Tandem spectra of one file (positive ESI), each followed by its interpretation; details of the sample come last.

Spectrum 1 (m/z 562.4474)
  320.2240=123 [C16H34NO3S+]
  334.2338=22
  334.2484=80
  338.2376=196 [C16H36NO4S+]
  352.2528=153 [C17H38NO4S+]
  413.2615=24
  414.2699=23
  544.4423=169 [C31H62NO4S+ (H2O lost)]
  545.3323=26
  562.4523=999 [C31H64NO5S+ precursor]
Call: C31H64NO5S+; most likely C31H63NO5S as [M+H]+. No structure assigned. Observed at 266 s.
Possible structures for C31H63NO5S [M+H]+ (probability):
  3-hydroxy-2-(tetradecanoylamino)heptadecane-1-sulfonic acid, CCCCCCCCCCCCCCC(O)C(CS(=O)(=O)O)NC(=O)CCCCCCCCCCCCC (0.25)
  3-hydroxy-2-(pentadecanoylamino)hexadecane-1-sulfonic acid, CCCCCCCCCCCCCCC(=O)NC(CS(=O)(=O)O)C(O)CCCCCCCCCCCCC (0.16)
  other (0.59)

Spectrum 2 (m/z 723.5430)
  540.4763=187
  664.4703=326 [C36H68NNaO6P+ (C3H9N lost)]
  721.2360=12
  723.5429=999 [C39H77N2NaO6P+ precursor]
Call: C39H77N2NaO6P+; most likely C39H77N2O6P as [M+Na]+. No structure assigned. Observed at 318 s.

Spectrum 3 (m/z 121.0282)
  53.0051=28
  61.0680=288
  65.0390=317 [C5H5+ (C2O2 lost)]
  65.0627=19
  77.0400=27
  79.0788=27
  93.0330=262 [C6H5O+ (CO lost)]
  103.1117=85
  105.0661=31
  121.0273=999 [C7H5O2+ precursor]
Call: Ion formula C7H5O2+; adduct and structure open. Observed at 214 s.
Possible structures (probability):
  Salicylic acid, O=C(O)c1ccccc1O as [M+H-H2O]+ (0.30)
  8-oxabicyclo[3.2.1]octa-1(7),3,5-trien-2-one, O=c1ccc2ccc1o2 as [M+H]+ (0.06)
  other (0.64)

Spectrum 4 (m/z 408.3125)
  71.0867=30
  113.1323=30
  149.0230=999 [C8H5O3+]
  167.0337=162 [C8H7O4+]
  261.1492=39
  279.1600=111 [C16H23O4+]
  391.2857=615 [C24H39O4+ (NH3 lost)]
Call: C24H42NO4+; most likely C24H38O4 as [M+NH4]+. No structure assigned. Observed at 223 s.
Possible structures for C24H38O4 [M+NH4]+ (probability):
  Bis(2-ethylhexyl) terephthalate, CCCCC(CC)COC(=O)c1ccc(C(=O)OCC(CC)CCCC)cc1 (0.30)
  bis(2-ethylhexyl) benzene-1,3-dicarboxylate, CCCCC(CC)COC(=O)c1cccc(C(=O)OCC(CC)CCCC)c1 (0.05)
  other (0.65)

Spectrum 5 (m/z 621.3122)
  215.1451=12
  223.0533=27
  271.2067=24 [C19H27O+]
  279.1154=29
  335.1763=41
  433.1555=10 [C19H31O7P2+]
  453.1273=55
  509.1861=211 [C25H35O7P2+]
  565.2516=187 [C29H43O7P2+ (C4H8 lost)]
  621.3133=999 [C33H51O7P2+ precursor]
Call: C33H51O7P2+; most likely C33H50O7P2 as [M+H]+. No structure assigned. Observed at 302 s.
Possible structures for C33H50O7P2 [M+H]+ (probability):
  CC(C)(C)c1ccc(OP2OCC3(CO2)COP(=O)(Oc2ccc(C(C)(C)C)cc2C(C)(C)C)OC3)c(C(C)(C)C)c1 (0.30)
  CC(C)(C)c1ccc(OP2(=O)OCC3(CO2)COP(=O)(c2ccc(C(C)(C)C)cc2C(C)(C)C)OC3)c(C(C)(C)C)c1 (in silico) (0.04)
  other (0.66)

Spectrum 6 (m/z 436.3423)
  149.0223=338 [C8H5O3+]
  167.0339=100 [C8H7O4+]
  261.1430=31
  279.1636=70
  377.1322=69
  391.2871=568 [C24H39O4+ (C2H7N lost)]
  395.3041=63 [C23H41NO4+•]
  401.3405=33
  419.3313=67
  436.3428=999 [C26H46NO4+ precursor]
Call: C26H46NO4+; most likely C26H42O4 as [M+NH4]+. No structure assigned. Likely class: Benzene and substituted derivatives. Observed at 208 s.

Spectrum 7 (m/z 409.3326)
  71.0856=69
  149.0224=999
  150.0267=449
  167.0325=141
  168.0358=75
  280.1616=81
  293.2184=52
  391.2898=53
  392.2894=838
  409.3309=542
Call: Unknown. Observed at 301 s.

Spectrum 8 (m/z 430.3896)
  98.0968=9 [C6H12N+]
  116.1084=5
  156.1377=28 [C9H18NO+]
  174.1484=127 [C9H20NO2+]
  297.2788=126 [C19H37O2+]
  395.3481=7
  412.3769=13 [C25H50NO3+ (H2O lost)]
  430.3901=999 [C25H52NO4+ precursor]
Call: C25H52NO4+; most likely C25H51NO4 as [M+H]+. No structure assigned. Observed at 261 s.
Possible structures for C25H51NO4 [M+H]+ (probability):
  CCCCCCCCCCCCCCCC(=O)OC(C)CN(CC(C)O)CC(C)O (in silico) (0.17)
  other (0.83)

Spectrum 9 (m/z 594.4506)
  104.1068=21 [C5H14NO+]
  184.0733=108 [C5H15NO4P+]
  334.2392=18
  335.2432=20
  352.2528=38
  353.2568=45
  559.4629=31
  576.4417=66 [C31H63NO6P+ (H2O lost)]
  577.4678=261
  594.4509=999 [C31H65NO7P+ precursor]
Call: Fragments are those of a lysophosphatidylcholine. Mass fits LPC 23:0, C31H64NO7P, as [M+H]+. Observed at 283 s.

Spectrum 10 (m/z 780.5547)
  86.0976=8
  124.9999=19 [C2H6O4P+]
  184.0728=199 [C5H15NO4P+]
  184.9620=14
  494.3268=16 [C24H49NO7P+]
  526.3319=8 [C28H49NO6P+]
  597.4821=9
  721.4658=7
  778.0702=43
  780.5550=999 [C44H79NO8P+ precursor]
Call: Lipid: PC 36:5 (C44H78NO8P, [M+H]+). Observed at 342 s.

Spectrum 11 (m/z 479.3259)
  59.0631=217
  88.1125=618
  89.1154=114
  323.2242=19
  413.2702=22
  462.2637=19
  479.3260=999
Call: No confident match or formula. Observed at 201 s.

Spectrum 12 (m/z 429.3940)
  67.0556=44
  109.1016=610 [C8H13+]
  127.1119=122 [C8H15O+]
  267.2673=50 [C18H35O+]
  393.3741=505 [C26H49O2+ (2 H2O lost)]
  411.3849=999 [C26H51O3+ (H2O lost)]
  429.3886=213
Call: C26H53O4+; most likely C26H52O4 as [M+H]+. No structure assigned. Observed at 279 s.

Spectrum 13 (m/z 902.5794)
  339.2900=50 [C21H39O3+]
  625.5214=999 [C41H69O4+]
  885.5544=205 [C47H82O13P+ (NH3 lost)]
  902.5787=240 [C47H85NO13P+ precursor]
Call: C47H85NO13P+; most likely C47H81O13P as [M+NH4]+. No structure assigned. Likely class: Glycerophospholipids. Observed at 331 s.

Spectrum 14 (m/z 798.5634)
  149.0231=24 [C8H5O3+]
  184.0730=141 [C5H15NO4P+]
  391.2838=180 [C24H39O4+]
  496.3388=18
  780.5557=529 [C44H79NO8P+ (H2O lost)]
  798.5685=999 [C44H81NO9P+ precursor]
Call: C44H81NO9P+; most likely C44H80NO9P as [M+H]+. No structure assigned. Observed at 310 s.

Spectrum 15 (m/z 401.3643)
  67.0554=43 [C5H7+]
  109.1011=512 [C8H13+]
  127.1115=111 [C8H15O+]
  177.1268=46 [C12H17O+]
  239.2364=55 [C16H31O+]
  341.0912=37
  365.3417=428 [C24H45O2+ (2 H2O lost)]
  383.3510=999 [C24H47O3+ (H2O lost)]
Call: C24H49O4+; most likely C24H48O4 as [M+H]+. No structure assigned. Observed at 223 s.

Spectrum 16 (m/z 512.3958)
  375.3278=286 [C25H43O2+]
  379.3550=116 [C25H47O2+]
  391.3569=228 [C26H47O2+]
  407.3528=503 [C26H47O3+]
  417.3350=165 [C27H45O3+ (C2H9NO3 lost)]
  419.3534=121 [C27H47O3+ (C2H7NO3 lost)]
  435.3491=739 [C27H47O4+ (C2H7NO2 lost)]
  449.3628=210 [C28H49O4+ (CH5NO2 lost)]
  495.3663=294 [C29H51O6+ (NH3 lost)]
  512.3944=999 [C29H54NO6+ precursor]
Call: C29H54NO6+; most likely C29H50O6 as [M+NH4]+. No structure assigned. Observed at 296 s.

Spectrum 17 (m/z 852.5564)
  184.0721=102 [C5H15NO4P+]
  575.5070=196
  793.4728=12
  834.6104=25
  835.5369=31 [C43H80O13P+ (NH3 lost)]
  852.5588=999 [C43H83NO13P+ precursor]
Call: Ion formula C43H83NO13P+; adduct and structure open. Observed at 320 s.

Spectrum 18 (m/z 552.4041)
  86.0965=7
  104.1070=50 [C5H14NO+]
  124.9992=8
  184.0729=212 [C5H15NO4P+]
  258.1103=7
  369.3370=15 [C23H45O3+]
  475.3205=7
  534.3923=134 [C28H57NO6P+ (H2O lost)]
  550.6463=12
  552.4023=999 [C28H59NO7P+ precursor]
Call: lysophosphatidylcholine; LPC 20:0; C28H58NO7P; [M+H]+. The spectrum gives chain length, not branching or attachment site. Observed at 199 s.

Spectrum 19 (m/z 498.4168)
  177.0922=99 [C11H13O2+]
  385.3499=52
  399.3545=50
  403.3558=82 [C27H47O2+ (C2H9NO3 lost)]
  417.3655=36
  417.3850=36
  427.3664=34
  445.3678=427 [C29H49O3+ (2 H2O + NH3 lost)]
  463.3804=999 [C29H51O4+ (H2O + NH3 lost)]
  498.4129=87 [C29H56NO5+ precursor]
Call: C29H56NO5+; most likely C29H52O5 as [M+NH4]+. No structure assigned. Observed at 208 s.

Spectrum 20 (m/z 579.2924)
  184.0724=97
  301.1408=999 [C16H22NaO4+]
  561.4070=58
  579.2946=212 [C32H44NaO8+ precursor]
Call: Ion formula C32H44NaO8+; adduct and structure open. Observed at 203 s.

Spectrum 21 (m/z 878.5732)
  184.0725=110 [C5H15NO4P+]
  601.5204=128 [C39H69O4+]
  861.5438=27 [C45H82O13P+ (NH3 lost)]
  875.7749=8
  878.5721=999 [C45H85NO13P+ precursor]
Call: Ion formula C45H85NO13P+; adduct and structure open. Observed at 335 s.

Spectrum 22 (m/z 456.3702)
  315.3055=157 [C23H39+]
  333.3151=374 [C23H41O+]
  351.3271=509 [C23H43O2+]
  361.3096=141 [C24H41O2+ (C2H9NO3 lost)]
  379.3219=72 [C24H43O3+ (C2H7NO2 lost)]
  395.3528=73 [C25H47O3+ (CH3NO2 lost)]
  415.2746=89
  421.3344=66
  439.3435=999 [C26H47O5+ (NH3 lost)]
  456.3706=593 [C26H50NO5+ precursor]
Call: C26H50NO5+; most likely C26H46O5 as [M+NH4]+. No structure assigned. Observed at 241 s.
Possible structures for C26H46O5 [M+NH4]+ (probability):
  CCCCCCCCCCCCCCCCCC=C1CC(CO)(COC(C)=O)OC1=O (0.46)
  other (0.54)

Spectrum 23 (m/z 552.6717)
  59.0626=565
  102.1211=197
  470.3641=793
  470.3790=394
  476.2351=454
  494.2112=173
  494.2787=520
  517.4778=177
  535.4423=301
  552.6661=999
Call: No annotation. Observed at 330 s.

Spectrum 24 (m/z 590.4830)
  124.0071=18 [C2H6NO3S+]
  334.2413=161 [C17H36NO3S+]
  348.2569=79 [C18H38NO3S+]
  352.2527=280 [C17H38NO4S+]
  366.2674=136 [C18H40NO4S+]
  479.0834=15
  520.1055=24
  572.4719=172 [C33H66NO4S+ (H2O lost)]
  573.3433=10
  590.4807=999 [C33H68NO5S+ precursor]
Call: C33H68NO5S+; most likely C33H67NO5S as [M+H]+. No structure assigned. Observed at 309 s.
Possible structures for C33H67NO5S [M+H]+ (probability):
  2-(hexadecanoylamino)-3-hydroxyheptadecane-1-sulfonic acid, CCCCCCCCCCCCCCCC(=O)NC(CS(=O)(=O)O)C(O)CCCCCCCCCCCCCC (0.46)
  CC(C)CCCCCCCCCCCCC(=O)NC(CS(=O)(=O)O)C(O)CCCCCCCCCCCC(C)C (in silico) (0.04)
  other (0.50)

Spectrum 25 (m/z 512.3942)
  335.3307=96 [C23H43O+]
  379.3573=379 [C25H47O2+]
  407.3532=100 [C26H47O3+]
  421.3670=778 [C27H49O3+ (C2H5NO3 lost)]
  431.3508=119 [C28H47O3+ (CH7NO3 lost)]
  449.3624=309 [C28H49O4+ (CH5NO2 lost)]
  467.3747=458 [C28H51O5+ (CH3NO lost)]
  477.3565=310 [C29H49O5+ (H2O + NH3 lost)]
  495.3689=552 [C29H51O6+ (NH3 lost)]
  512.3943=999 [C29H54NO6+ precursor]
Call: C29H54NO6+; most likely C29H50O6 as [M+NH4]+. No structure assigned. Observed at 232 s.

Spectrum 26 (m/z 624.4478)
  165.0895=296
  431.3889=999 [C29H51O2+]
  607.4178=173 [C35H59O8+ (NH3 lost)]
  624.4480=810 [C35H62NO8+ precursor]
Call: C35H62NO8+; most likely C35H58O8 as [M+NH4]+. No structure assigned. Likely class: Prenol lipids. Observed at 204 s.
Possible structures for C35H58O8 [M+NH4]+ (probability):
  Cc1c(C)c2c(c(C)c1OC1OC(C(=O)O)C(O)C(O)C1O)CCC(C)(CCCC(C)CCCC(C)CCCC(C)C)O2 (in silico) (0.23)
  other (0.77)

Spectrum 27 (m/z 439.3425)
  315.3042=119 [C23H39+]
  317.3221=56 [C23H41+]
  333.3165=312 [C23H41O+]
  351.3268=409 [C23H43O2+ (C3H4O3 lost)]
  361.3087=112 [C24H41O2+ (C2H6O3 lost)]
  379.3221=46 [C24H43O3+ (C2H4O2 lost)]
  395.3484=72
  398.3010=73
  421.3352=73
  439.3412=999 [C26H47O5+ precursor]
Call: Ion formula C26H47O5+; adduct and structure open. Observed at 243 s.

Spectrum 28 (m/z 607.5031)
  334.2432=103 [C17H36NO3S+]
  348.2571=67 [C18H38NO3S+]
  352.2509=200 [C17H38NO4S+]
  366.2693=127 [C18H40NO4S+]
  572.4714=131 [C33H66NO4S+ (H2O + NH3 lost)]
  590.4820=999 [C33H68NO5S+ (NH3 lost)]
  607.5031=79 [C33H71N2O5S+ precursor]
Call: C33H71N2O5S+; most likely C33H67NO5S as [M+NH4]+. No structure assigned. Likely class: Fatty Acyls. Observed at 311 s.
Possible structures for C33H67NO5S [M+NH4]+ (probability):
  3-hydroxy-2-(pentadecanoylamino)octadecane-1-sulfonic acid, CCCCCCCCCCCCCCCC(O)C(CS(=O)(=O)O)NC(=O)CCCCCCCCCCCCCC (0.30)
  2-(hexadecanoylamino)-3-hydroxyheptadecane-1-sulfonic acid, CCCCCCCCCCCCCCCC(=O)NC(CS(=O)(=O)O)C(O)CCCCCCCCCCCCCC (0.22)
  CC(C)CCCCCCCCCCCCC(O)C(CS(=O)(=O)O)NC(=O)CCCCCCCCCCCC(C)C (0.06)
  other (0.42)

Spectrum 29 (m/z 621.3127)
  215.1432=43 [C15H19O+]
  223.0525=102 [C11H12O3P+]
  271.2063=103 [C19H27O+]
  279.1156=124
  335.1781=147
  433.1547=45 [C19H31O7P2+]
  453.1240=191 [C21H27O7P2+]
  509.1858=472 [C25H35O7P2+]
  565.2485=388 [C29H43O7P2+ (C4H8 lost)]
  621.3109=999 [C33H51O7P2+ precursor]
Call: C33H51O7P2+; most likely C33H50O7P2 as [M+H]+. No structure assigned. Observed at 282 s.
Possible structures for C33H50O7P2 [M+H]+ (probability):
  CC(C)(C)c1ccc(OP2OCC3(CO2)COP(=O)(Oc2ccc(C(C)(C)C)cc2C(C)(C)C)OC3)c(C(C)(C)C)c1 (0.30)
  CC(C)(C)c1ccc(OP2(=O)OCC3(CO2)COP(=O)(c2ccc(C(C)(C)C)cc2C(C)(C)C)OC3)c(C(C)(C)C)c1 (in silico) (0.04)
  other (0.66)

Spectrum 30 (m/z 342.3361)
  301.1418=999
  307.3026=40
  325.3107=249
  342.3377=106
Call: Unassigned. Observed at 246 s.

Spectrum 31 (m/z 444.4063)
  121.1005=55 [C9H13+]
  139.1114=127 [C9H15O+]
  149.0969=32
  185.1161=881 [C10H17O3+]
  203.1272=73 [C10H19O4+]
  297.2433=99
  315.2569=194
  427.3784=999 [C26H51O4+ (NH3 lost)]
  444.4046=230 [C26H54NO4+ precursor]
Call: Ion formula C26H54NO4+; adduct and structure open. Observed at 334 s.

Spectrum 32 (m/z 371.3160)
  59.0622=77
  101.0592=135 [C5H9O2+]
  111.0449=231 [C6H7O2+]
  129.0552=787 [C6H9O3+]
  147.0655=235 [C6H11O4+]
  241.1804=247 [C14H25O3+]
  259.1913=287 [C14H27O4+]
  268.9797=130
  354.3526=48
  371.3173=999 [C22H43O4+ precursor]
Call: [M+H]+ of C22H42O4. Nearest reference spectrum Di(2-ethylhexyl) adipate, CCCCC(CC)COC(=O)CCCCC(=O)OCC(CC)CCCC; the fit is partial, so an isomer is as likely. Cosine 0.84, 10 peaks. Observed at 210 s.

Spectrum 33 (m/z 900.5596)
  623.5015=999
  842.5968=131
  882.6223=41
  883.5009=45
  883.5271=42 [C47H80O13P+ (NH3 lost)]
  883.5564=109 [C47H82NO12P+•]
Call: PI 38:6, C47H79O13P, [M+NH4]+; phosphatidylinositol by its class-specific fragments. Observed at 320 s.

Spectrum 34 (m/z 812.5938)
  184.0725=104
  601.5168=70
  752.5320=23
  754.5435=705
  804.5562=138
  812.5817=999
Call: Unassigned. Observed at 338 s.

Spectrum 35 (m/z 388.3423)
  71.0868=31
  101.0598=85 [C5H9O2+]
  111.0437=162 [C6H7O2+]
  129.0541=504 [C6H9O3+]
  147.0638=182
  241.1792=155
  259.1901=238 [C14H27O4+]
  371.3163=999 [C22H43O4+ (NH3 lost)]
  388.3422=151 [C22H46NO4+ precursor]
Call: Ion formula C22H46NO4+; adduct and structure open. Observed at 207 s.

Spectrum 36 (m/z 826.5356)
  184.0729=19
  621.4878=12
  643.4717=128
  767.4653=164 [C43H69NaO8P+ (C3H9N lost)]
  780.5578=15
  781.5615=14
  808.5876=47
  823.8950=7
  826.5394=999 [C46H78NNaO8P+ precursor]
Call: C46H78NNaO8P+; most likely C46H78NO8P as [M+Na]+. No structure assigned. Observed at 340 s.

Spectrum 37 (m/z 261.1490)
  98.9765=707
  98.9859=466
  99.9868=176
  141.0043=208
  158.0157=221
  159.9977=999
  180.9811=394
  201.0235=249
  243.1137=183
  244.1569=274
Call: No confident match or formula. Observed at 240 s.

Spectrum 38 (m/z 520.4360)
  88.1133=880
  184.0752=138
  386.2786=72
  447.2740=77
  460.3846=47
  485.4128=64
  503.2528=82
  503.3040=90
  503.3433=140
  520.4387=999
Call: Not annotated. Observed at 308 s.

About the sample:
Species: Mus musculus
Strain: C57BL/6
Treatment: high-fat diet, diet reversed to control
Material: plasma
Time: 24 weeks of age
Title: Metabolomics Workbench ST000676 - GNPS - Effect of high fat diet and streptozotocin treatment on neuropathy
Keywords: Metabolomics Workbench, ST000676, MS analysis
